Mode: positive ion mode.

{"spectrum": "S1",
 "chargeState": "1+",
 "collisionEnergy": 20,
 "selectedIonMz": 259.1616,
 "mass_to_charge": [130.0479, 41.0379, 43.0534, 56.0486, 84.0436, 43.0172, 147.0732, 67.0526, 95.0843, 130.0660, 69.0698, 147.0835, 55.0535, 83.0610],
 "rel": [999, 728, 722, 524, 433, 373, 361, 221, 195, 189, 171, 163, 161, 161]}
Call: Ion C12H23N2O4+, likely [M+H]+ of C12H22N2O4; structure open. Class: Carboxylic acids and derivatives. Retention time: 8.1 min.
Candidates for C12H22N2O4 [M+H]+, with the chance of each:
7% Gln-C7:0, CCCCCCC(=O)NC(CCC(N)=O)C(=O)O
3% 4-methylhexanoylglutamine, CCC(C)CCC(=O)NC(CCC(N)=O)C(=O)O
90% not listed
Peak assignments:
41.0379: C3H5+
43.0172: C2H3O+
43.0534: C3H7+
55.0535: C4H7+
56.0486: C3H6N+
67.0526: C5H7+
69.0698: C5H9+
83.0610: C4H7N2+
84.0436: C4H6NO+
95.0843: C7H11+
130.0479: C5H8NO3+
130.0660: C9H8N+

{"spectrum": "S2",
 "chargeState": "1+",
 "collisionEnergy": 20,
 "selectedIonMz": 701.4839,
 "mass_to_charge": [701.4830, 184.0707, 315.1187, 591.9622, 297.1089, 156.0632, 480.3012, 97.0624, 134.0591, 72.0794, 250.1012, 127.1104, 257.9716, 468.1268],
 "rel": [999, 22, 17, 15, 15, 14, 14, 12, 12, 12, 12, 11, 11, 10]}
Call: No annotation. Retention time: 8.2 min.

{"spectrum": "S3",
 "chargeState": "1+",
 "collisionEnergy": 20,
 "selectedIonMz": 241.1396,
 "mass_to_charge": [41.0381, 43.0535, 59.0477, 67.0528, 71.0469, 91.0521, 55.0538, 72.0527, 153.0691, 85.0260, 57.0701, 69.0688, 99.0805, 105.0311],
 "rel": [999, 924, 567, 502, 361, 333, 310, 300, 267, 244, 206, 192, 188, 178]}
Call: The ion is C13H21O4+. Possibly formed in the source. Retention time: 8.4 min.
Peak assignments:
41.0381: C3H5+
43.0535: C3H7+
55.0538: C4H7+
57.0701: C4H9+
59.0477: C3H7O+
67.0528: C5H7+
69.0688: C5H9+
71.0469: C4H7O+
91.0521: C7H7+
99.0805: C6H11O+
105.0311: C7H5O+
153.0691: C12H9+ (CH12O4 lost)

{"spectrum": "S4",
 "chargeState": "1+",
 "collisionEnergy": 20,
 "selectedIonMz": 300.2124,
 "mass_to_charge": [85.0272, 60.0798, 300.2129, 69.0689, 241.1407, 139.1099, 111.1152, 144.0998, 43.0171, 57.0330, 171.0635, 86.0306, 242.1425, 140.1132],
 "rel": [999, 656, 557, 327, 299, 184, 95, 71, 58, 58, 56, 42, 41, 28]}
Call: The ion is C16H30NO4+. Class: Fatty Acyls. Retention time: 8.4 min.
Peak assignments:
43.0171: C2H3O+
57.0330: C3H5O+
60.0798: C3H10N+
69.0689: C5H9+
85.0272: C4H5O2+
111.1152: C8H15+
139.1099: C9H15O+
144.0998: C7H14NO2+
171.0635: C8H11O4+
241.1407: C13H21O4+ (C3H9N lost)
300.2129: C16H30NO4+ (precursor)

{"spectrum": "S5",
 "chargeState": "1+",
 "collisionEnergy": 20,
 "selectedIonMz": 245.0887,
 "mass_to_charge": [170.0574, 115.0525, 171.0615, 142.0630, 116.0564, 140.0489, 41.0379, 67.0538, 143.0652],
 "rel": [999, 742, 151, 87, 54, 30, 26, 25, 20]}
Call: Ion C13H13N2O3+, likely [M+H]+ of C13H12N2O3; structure open. Class: Carboxylic acids and derivatives. Retention time: 8.5 min.
Candidates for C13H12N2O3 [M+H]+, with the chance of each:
30% Indolyl-3-acryloylglycine, O=C(O)CNC(=O)C=Cc1c[nH]c2ccccc12
18% 2-[3-(1H-indol-2-yl)prop-2-enoylamino]acetic acid, O=C(O)CNC(=O)C=Cc1cc2ccccc2[nH]1
52% not listed
Peak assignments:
115.0525: C9H7+
142.0630: C10H8N+
170.0574: C11H8NO+ (C2H5NO2 lost)

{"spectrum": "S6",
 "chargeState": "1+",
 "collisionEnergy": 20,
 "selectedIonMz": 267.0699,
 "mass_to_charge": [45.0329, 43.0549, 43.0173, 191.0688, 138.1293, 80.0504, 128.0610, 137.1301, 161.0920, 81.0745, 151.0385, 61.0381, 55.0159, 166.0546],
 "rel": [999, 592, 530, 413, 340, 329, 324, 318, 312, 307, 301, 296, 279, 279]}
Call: Ion C13H12N2NaO3+, likely [M+Na]+ of C13H12N2O3; structure open. Class: Carboxylic acids and derivatives. This ion alone may not settle the call. Retention time: 8.5 min.
Peak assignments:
43.0173: C2H3O+
43.0549: C3H7+
45.0329: C2H5O+
80.0504: C5H6N+
151.0385: C8H7O3+

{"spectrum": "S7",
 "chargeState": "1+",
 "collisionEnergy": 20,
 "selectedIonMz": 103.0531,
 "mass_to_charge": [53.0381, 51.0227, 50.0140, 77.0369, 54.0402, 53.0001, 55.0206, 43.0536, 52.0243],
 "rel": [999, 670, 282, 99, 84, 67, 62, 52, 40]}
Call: Tentative composition C8H7+. Retention time: 8.6 min.
Peak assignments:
51.0227: C4H3+ (C4H4 lost)
53.0381: C4H5+ (C4H2 lost)
77.0369: C6H5+ (C2H2 lost)

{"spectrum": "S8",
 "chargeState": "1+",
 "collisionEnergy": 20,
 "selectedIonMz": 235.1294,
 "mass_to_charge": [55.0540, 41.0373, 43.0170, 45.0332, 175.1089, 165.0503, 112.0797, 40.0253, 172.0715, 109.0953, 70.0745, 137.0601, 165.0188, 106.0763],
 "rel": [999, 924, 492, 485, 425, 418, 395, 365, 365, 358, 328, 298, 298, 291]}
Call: The ion is C14H19O3+. Possibly formed in the source. Retention time: 8.6 min.
Peak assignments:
41.0373: C3H5+
43.0170: C2H3O+
45.0332: C2H5O+
55.0540: C4H7+
137.0601: C8H9O2+ (C6H10O lost)
175.1089: C12H15O+ (C2H4O2 lost)

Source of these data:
Organism: Homo sapiens
Acquired on: Bruker TIMS tof MS
Preparation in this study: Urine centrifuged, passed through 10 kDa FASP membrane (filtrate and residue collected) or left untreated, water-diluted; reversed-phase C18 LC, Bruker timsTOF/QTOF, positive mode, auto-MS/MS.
Run details: material: urine; extract: FASP filtrate; factor: Metabolite peak Area; sample source: Urine; chromatography: Reversed phase; Bruker Intensity Solo 1.8 C18-2 (2.1 × 100 mm 1.8 μm 90 Å)
Title: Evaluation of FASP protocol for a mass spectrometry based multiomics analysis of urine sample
